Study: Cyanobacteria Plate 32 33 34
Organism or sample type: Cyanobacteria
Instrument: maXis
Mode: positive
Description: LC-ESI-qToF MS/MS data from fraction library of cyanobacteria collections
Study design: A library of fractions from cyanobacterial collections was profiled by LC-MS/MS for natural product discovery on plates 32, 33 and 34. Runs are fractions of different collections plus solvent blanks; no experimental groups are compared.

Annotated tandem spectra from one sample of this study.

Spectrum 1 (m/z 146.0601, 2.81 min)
91.0533:23[C7H7+ loss of C2HNO] 117.0574:68[C8H7N+•] 118.0651:100[C8H8N+ loss of CO] 119.0690:29 129.0652:5 144.0429:23 146.0596:61[precursor]
Annotation?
Ion formula C9H8NO+; adduct and structure open.

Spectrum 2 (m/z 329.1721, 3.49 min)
103.0544:11[C8H7+] 121.0646:100[C8H9O+] 122.0674:6 138.0907:42 149.0588:5[C9H9O2+] 159.0553:5 195.0364:5 202.1026:4 203.1059:5[C13H15O2+] 296.1436:7 329.1710:36
What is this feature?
Ion formula C18H26NaO4+; adduct and structure open. Another ion of the same compound would help confirm this.

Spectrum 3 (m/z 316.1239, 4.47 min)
95.0852:7[C7H11+] 103.0541:9[C8H7+] 105.0705:100[C8H9+] 106.0730:9 122.0968:26[C8H12N+] 123.0803:5[C8H11O+] 149.0588:5 280.1456:34[C16H23ClNO+ loss of HCl] 282.1426:6 316.1227:95[precursor]
Identity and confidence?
C16H24Cl2NO+; most likely C16H23Cl2NO as [M+H]+. No structure assigned.
Ranked candidates for C16H23Cl2NO [M+H]+: O=C(CCCCCCC(Cl)Cl)NCCc1ccccc1 (in silico): 0.14 | something else: 0.86

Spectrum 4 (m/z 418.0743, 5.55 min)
121.0651:24[C8H9O+] 129.0132:15 132.9616:24[C5H3Cl2+] 156.0571:31[C8H11ClN+] 157.0413:100[C8H10ClO+] 159.0370:19 191.0851:20[C15H11+] 192.0939:27[C15H12+•] 193.1005:30[C15H13+] 198.0679:27[C10H13ClNO+] 227.0594:18[C9H17Cl2O2+] 228.0696:23[C15H13Cl+•] 263.0388:12[C15H13Cl2+] 291.0336:15[C16H13Cl2O+] 299.0131:17 301.0121:13 344.0335:22 346.0351:16 386.0479:74[C18H19Cl3NO2+ loss of CH4O] 387.0499:15 388.0451:81 418.0732:18[precursor]
What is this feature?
C19H23Cl3NO3+; most likely C19H22Cl3NO3 as [M+H]+. No structure assigned. Likely class: Carboxylic acids and derivatives.
Ranked candidates for C19H22Cl3NO3 [M+H]+: Taveuniamide E, COC(=O)C(CCC#CC=C(Cl)Cl)C(CCCC#CC=CCl)NC(C)=O: 0.44 | COC(=O)C(CCC#CC=CCl)C(CCCC#CC=C(Cl)Cl)NC(C)=O (in silico): 0.03 | something else: 0.53

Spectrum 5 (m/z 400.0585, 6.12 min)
101.0167:30[C3H5N2S+] 105.0708:26 113.0151:26 119.0848:27[C9H11+] 125.0147:29 127.0307:40 134.9736:29[C3H3O4S+] 139.0293:44 141.0277:25[C3H4F3N2O+] 141.0454:30 160.0898:58 163.0052:24[C5H7O4S+] 175.0091:34 177.0063:27 196.0646:100 238.0766:27[C14H9FN3+] 307.0797:30[C16H12F3NO2+•] 322.0692:27[C16H11F3NO3+ loss of H2N2OS] 324.1060:31 358.0469:58[C14H11F3N3O3S+ loss of C2H2O] 398.0589:41 400.0591:83[precursor]
Identity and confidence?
Level 4: C16H13F3N3O4S+.

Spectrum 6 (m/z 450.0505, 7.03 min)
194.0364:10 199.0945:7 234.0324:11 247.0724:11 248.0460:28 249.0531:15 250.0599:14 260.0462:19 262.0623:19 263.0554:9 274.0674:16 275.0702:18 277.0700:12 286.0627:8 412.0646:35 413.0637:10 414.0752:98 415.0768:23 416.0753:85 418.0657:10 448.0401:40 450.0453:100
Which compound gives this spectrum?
No confident match or formula.

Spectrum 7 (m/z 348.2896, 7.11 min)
91.0563:3 103.0568:7 121.0654:59[C8H9O+] 122.0660:4 138.0906:35[C8H12NO+] 139.0920:3 228.2349:7 348.2900:100[precursor]
Annotation?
Ion formula C22H38NO2+; adduct and structure open. Likely class: Phenols.

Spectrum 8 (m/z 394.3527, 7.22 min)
133.0851:15 151.0983:6 177.1128:7 195.1226:100[C8H19O5+] 196.1262:11 377.3252:5[C21H45O5+ loss of NH3]
Annotation?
C21H48NO5+; most likely C21H44O5 as [M+NH4]+. No structure assigned. Likely class: Organooxygen compounds.
Ranked candidates for C21H44O5 [M+NH4]+: 2-[2-[2-(2-tridecoxyethoxy)ethoxy]ethoxy]ethanol, CCCCCCCCCCCCCOCCOCCOCCOCCO: 0.43 | 2-[2-[2-(2-tridecan-7-yloxyethoxy)ethoxy]ethoxy]ethanol, CCCCCCC(CCCCCC)OCCOCCOCCOCCO: 0.03 | CCCCCCCCCCCC(C)OCCOCCOCCOCCO (in silico): 0.03 | something else: 0.51

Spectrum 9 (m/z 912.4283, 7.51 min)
154.1235:3[C9H16NO+] 172.0235:3[C6H6NO5+] 277.0835:3 281.1312:3 345.1443:7 346.1471:3 363.1552:7 395.1835:6 489.1818:3 507.1885:3 539.2181:5 643.2801:3 675.3028:3 693.3217:3 756.2730:4[C33H50N5O9S3+] 794.3294:5 862.3918:7[C42H64N5O8S3+ loss of CH6O2] 863.3959:3 880.4015:3[C42H66N5O9S3+ loss of CH4O] 894.4172:5[C43H68N5O9S3+ loss of H2O] 895.4197:4[C43H69N5O9S3+•] 912.4283:100[precursor]
What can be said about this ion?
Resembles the [M+H]+ spectrum of Hoiamide A (CCCC(C)C(O)C(C)C1OC(=O)C(C(C)O)NC(=O)C(C(C)C)OC(=O)C(C)C(O)C(C(C)CC)NC(=O)C2(C)CSC(=N2)C2(C)CSC(=N2)c2csc(n2)CC(OC)C1C, m/z 926.4436); the precursor differs by -CH2. That gives C43H69N5O10S3 ([M+H]+). Most simply one CH2 fewer (demethylated form or lower homolog), position undetermined. The link is tentative.

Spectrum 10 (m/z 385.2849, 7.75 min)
118.0646:35[C8H8N+] 119.0706:11 130.0650:25[C9H8N+] 157.0775:45 158.0603:16[C10H8NO+] 175.0861:100[C10H11N2O+] 176.0919:17 193.1965:5 211.2045:17[C14H27O+] 212.2098:11 240.2319:16[C15H30NO+] 268.2277:71[C16H30NO2+] 269.2327:10 383.2740:8 385.2856:43[precursor]
Annotation?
C24H37N2O2+; most likely C24H36N2O2 as [M+H]+. No structure assigned. Likely class: Indoles and derivatives.
Ranked candidates for C24H36N2O2 [M+H]+: CCCCCCCCCCCCCC(=O)NCC(=O)c1c[nH]c2ccccc12 (in silico): 0.21 | something else: 0.79

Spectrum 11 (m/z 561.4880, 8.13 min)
109.1009:18[C8H13+] 121.1016:21[C9H13+] 125.1313:16[C9H17+] 133.1016:19[C10H13+] 135.1175:17[C10H15+] 147.1174:27[C11H15+] 149.1326:17[C11H17+] 151.1124:16[C10H15O+] 161.1323:44[C12H17+] 165.1282:14[C11H17O+] 175.1475:14[C13H19+] 179.1428:17[C12H19O+] 193.1551:15 207.1727:18 245.2258:62[C18H29+] 263.2371:100[C18H31O+] 264.2402:14 281.2467:25[C18H33O2+] 527.2299:16 543.4810:15 544.4815:15[C36H64O3+•] 561.4843:89[precursor]
What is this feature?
Ion formula C36H65O4+; adduct and structure open. Likely class: Fatty Acyls.

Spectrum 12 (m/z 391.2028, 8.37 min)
153.0689:7[C12H9+] 175.0177:8 215.0260:7 233.0365:10[C12H10O3P+ from *P(=O)(Oc1ccccc1)Oc1ccccc1] 251.0470:100[C12H12O4P+ from *OP(=O)(Oc1ccccc1)Oc1ccccc1] 252.0498:10
Which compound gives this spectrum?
C22H31O4P, seen as [M+H]+. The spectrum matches Isodecyl diphenyl phosphate, c1(OP(=O)(OCCCCCCCC(C)C)Oc2ccccc2)ccccc1 (MSI level 2).

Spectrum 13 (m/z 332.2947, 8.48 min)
103.0545:8[C8H7+] 105.0693:29[C8H9+] 122.0966:14[C8H12N+] 149.0598:14 187.1167:4 254.1048:6 317.2957:6 332.2950:100[precursor]
Best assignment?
C22H38NO+; most likely C22H37NO as [M+H]+. No structure assigned. Likely class: Fatty Acyls.

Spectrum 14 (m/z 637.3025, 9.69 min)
329.2443:3 459.2233:4[C23H31N4O6+] 472.2246:3 473.2316:3 485.2367:3 486.2070:2[C33H28NO3+] 500.2258:2 503.2415:6 535.2676:10 536.2779:4 545.2537:30[C34H33N4O3+ loss of C3H8O3] 546.2608:13 547.2568:4 563.2671:8[C34H35N4O4+ loss of C3H6O2] 564.2662:5 573.2513:13[C35H33N4O4+ loss of C2H8O2] 574.2545:4 577.2716:2[C36H37N2O5+ loss of CH4N2O] 605.2772:8[C36H37N4O5+ loss of CH4O] 606.2788:7 635.4942:2 637.3029:100[precursor]
Best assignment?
C37H41N4O6+; most likely C37H40N4O6 as [M+H]+. No structure assigned. Likely class: Tetrapyrroles and derivatives.
Ranked candidates for C37H40N4O6 [M+H]+: C=Cc1c(C)c2cc3[nH]c(cc4nc(c(CC(=O)OC)c5nc(cc1[nH]2)C(C)=C5C(=O)OC)C(CCC(=O)OC)C4C)c(C)c3C=C: 0.33 | C=Cc1cc2cc3[nH]c(cc4nc(cc5nc(cc1[nH]2)C(C)=C5CCC(=O)OC)C(CCC(=O)OC)=C4C)c(C)c3CCC(=O)OC: 0.03 | something else: 0.64

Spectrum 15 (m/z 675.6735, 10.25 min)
109.0996:4 219.2148:4 303.2999:6[C17H39N2O2+] 321.3146:9[C22H41O+] 338.3428:100[C22H44NO+] 339.3454:26 673.2382:12
Best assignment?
Ion formula C44H87N2O2+; adduct and structure open. Likely class: Fatty Acyls.

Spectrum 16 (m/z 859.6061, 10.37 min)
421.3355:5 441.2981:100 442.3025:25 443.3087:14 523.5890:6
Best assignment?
Ion formula C52H84NaO8+; adduct and structure open. Likely class: Benzene and substituted derivatives.

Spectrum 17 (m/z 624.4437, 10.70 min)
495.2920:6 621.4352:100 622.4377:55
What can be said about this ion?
No confident match or formula.

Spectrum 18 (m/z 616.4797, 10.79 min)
101.0583:22 111.0448:49[C6H7O2+] 129.0556:86[C6H9O3+] 183.1035:25[C13H13N+•] 201.1127:40[C10H17O4+] 202.1189:13 255.1967:45[C15H27O3+] 256.2005:14 327.2538:100[C19H35O4+] 328.2598:21 329.1581:57[C16H25O7+] 330.1613:11 345.2627:19[C19H37O5+] 437.2885:15 455.3004:16 473.3081:49[C25H45O8+] 474.3166:12 495.2904:19 599.4542:78[C34H63O8+ loss of NH3] 599.5202:12 600.4581:30 616.4783:26[precursor]
What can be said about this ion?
Ion formula C34H66NO8+; adduct and structure open. Likely class: Fatty Acyls.

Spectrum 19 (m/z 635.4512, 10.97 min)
295.1874:1[C15H28NaO4+] 341.2679:1 349.2296:1 363.2485:1[C20H36NaO4+] 364.2592:1 381.2695:1 383.1697:1[C17H28NaO8+] 495.2908:2[C25H44NaO8+] 509.3086:4[C26H46NaO8+] 510.3103:1 511.3053:1 633.4348:2 635.4503:100[precursor]
Identity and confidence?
C35H64NaO8+; most likely C35H64O8 as [M+Na]+. No structure assigned. Likely class: Fatty Acyls.

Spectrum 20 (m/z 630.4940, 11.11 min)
101.0581:12 111.0446:12[C6H7O2+] 129.0543:25[C6H9O3+] 215.1281:12[C11H19O4+] 255.1932:21 295.1896:5[C17H27O4+] 327.2582:4 341.2685:100[C20H37O4+] 342.2732:32 343.1742:8[C17H27O7+] 343.2746:5 359.2794:8[C20H39O5+] 469.3160:15 487.3235:10[C26H47O8+] 509.3156:7 613.4680:29[C35H65O8+ loss of NH3] 614.4700:19 615.4764:8 627.4747:7 630.4917:17
Identity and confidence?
C35H68NO8+; most likely C35H64O8 as [M+NH4]+. No structure assigned.

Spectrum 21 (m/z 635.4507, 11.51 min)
111.0432:2[C6H7O2+] 129.0524:3[C4H10NaO3+] 295.1843:4 341.2642:3[C18H38NaO4+] 509.3074:6[C26H46NaO8+] 510.3098:4 511.3070:2 633.4361:2 633.5398:2 635.4517:100[precursor]
Best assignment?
C35H64NaO8+; most likely C35H64O8 as [M+Na]+. No structure assigned. Likely class: Fatty Acyls.
